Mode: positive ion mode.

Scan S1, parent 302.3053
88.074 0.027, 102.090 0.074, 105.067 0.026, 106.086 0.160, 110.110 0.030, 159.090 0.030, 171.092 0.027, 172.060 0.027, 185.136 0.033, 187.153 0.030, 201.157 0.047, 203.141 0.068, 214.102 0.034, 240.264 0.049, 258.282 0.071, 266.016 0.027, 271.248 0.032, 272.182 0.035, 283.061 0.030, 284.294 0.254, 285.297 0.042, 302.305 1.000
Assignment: The ion is C18H40NO2+. Confidence 0.97. Eluted at 130 s.
Annotated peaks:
  88.074: C4H10NO+
  102.090: C5H12NO+
  106.086: C4H12NO2+
  258.282: C16H36NO+ loss of C2H4O
  284.294: C18H38NO+ loss of H2O
  302.305: C18H40NO2+ (precursor)

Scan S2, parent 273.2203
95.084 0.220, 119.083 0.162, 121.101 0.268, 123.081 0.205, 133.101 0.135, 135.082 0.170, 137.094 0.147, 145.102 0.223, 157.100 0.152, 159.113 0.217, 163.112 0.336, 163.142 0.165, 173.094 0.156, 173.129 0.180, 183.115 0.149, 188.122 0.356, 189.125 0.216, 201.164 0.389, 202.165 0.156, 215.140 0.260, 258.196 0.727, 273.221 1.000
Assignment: The ion is C19H29O+. Confidence 0.98. Eluted at 420 s.
Annotated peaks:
  95.084: C7H11+
  121.101: C9H13+
  123.081: C8H11O+
  133.101: C10H13+
  135.082: C9H11O+
  137.094: C9H13O+
  145.102: C11H13+
  157.100: C12H13+
  163.112: C11H15O+
  201.164: C15H21+ loss of C4H8O
  273.221: C19H29O+ (precursor)

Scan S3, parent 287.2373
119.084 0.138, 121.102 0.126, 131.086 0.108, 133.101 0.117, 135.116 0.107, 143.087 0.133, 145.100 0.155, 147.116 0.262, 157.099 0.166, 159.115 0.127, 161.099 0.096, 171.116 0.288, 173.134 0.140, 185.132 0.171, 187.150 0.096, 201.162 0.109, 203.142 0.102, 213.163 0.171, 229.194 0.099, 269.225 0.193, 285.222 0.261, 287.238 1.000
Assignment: The ion is C20H31O+. Confidence 1.00. Eluted at 656 s.
Annotated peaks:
  119.084: C9H11+
  121.102: C9H13+
  131.086: C10H11+
  133.101: C10H13+
  135.116: C10H15+
  143.087: C11H11+
  145.100: C11H13+
  147.116: C11H15+
  159.115: C12H15+
  171.116: C13H15+
  173.134: C13H17+
  185.132: C14H17+
  187.150: C14H19+
  201.162: C15H21+ loss of C5H10O
  203.142: C14H19O+ loss of C6H12
  213.163: C16H21+ loss of C4H10O
  229.194: C17H25+ loss of C3H6O
  269.225: C20H29+ loss of H2O
  287.238: C20H31O+ (precursor)

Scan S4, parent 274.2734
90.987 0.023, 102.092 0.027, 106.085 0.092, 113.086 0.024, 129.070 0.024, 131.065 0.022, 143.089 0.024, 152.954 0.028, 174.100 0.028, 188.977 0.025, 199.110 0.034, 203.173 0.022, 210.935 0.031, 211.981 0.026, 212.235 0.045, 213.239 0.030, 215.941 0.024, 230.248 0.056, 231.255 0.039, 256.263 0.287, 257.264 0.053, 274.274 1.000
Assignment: The ion is C16H36NO2+. Confidence 0.91. Eluted at 1078 s.
Ranked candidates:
  Palmitic acid, CCCCCCCCCCCCCCCC(=O)O as [M+NH4]+ 6%
  Lauryldiethanolamine, CCCCCCCCCCCCN(CCO)CCO as [M+H]+ 4%
  other 90%
Annotated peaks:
  102.092: C5H12NO+
  106.085: C4H12NO2+
  212.235: C14H30N+ loss of C2H6O2
  230.248: C14H32NO+ loss of C2H4O
  256.263: C16H34NO+ loss of H2O
  274.274: C16H36NO2+ (precursor)

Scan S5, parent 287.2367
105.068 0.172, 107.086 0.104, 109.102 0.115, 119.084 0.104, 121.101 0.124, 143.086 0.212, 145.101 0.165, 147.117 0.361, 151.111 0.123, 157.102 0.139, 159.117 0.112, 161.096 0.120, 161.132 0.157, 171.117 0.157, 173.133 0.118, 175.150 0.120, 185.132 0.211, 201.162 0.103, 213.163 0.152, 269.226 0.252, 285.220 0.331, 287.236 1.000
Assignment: The ion is C20H31O+. Confidence 1.00. Eluted at 1135 s.
Annotated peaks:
  105.068: C8H9+
  107.086: C8H11+
  109.102: C8H13+
  119.084: C9H11+
  121.101: C9H13+
  143.086: C11H11+
  145.101: C11H13+
  147.117: C11H15+
  151.111: C10H15O+
  157.102: C12H13+
  159.117: C12H15+
  161.096: C11H13O+
  161.132: C12H17+
  171.117: C13H15+
  173.133: C13H17+
  175.150: C13H19+
  185.132: C14H17+
  201.162: C15H21+ loss of C5H10O
  213.163: C16H21+ loss of C4H10O
  269.226: C20H29+ loss of H2O
  287.236: C20H31O+ (precursor)

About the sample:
Acquired on: maXis
Study design: Bacteria isolated from several cave sites were profiled by untargeted LC-MS/MS metabolomics. Samples were run on multi-well plates together with blank and wash runs.
Run type: blank
Title: Cave Bacteria Metabolic Profiling
MassIVE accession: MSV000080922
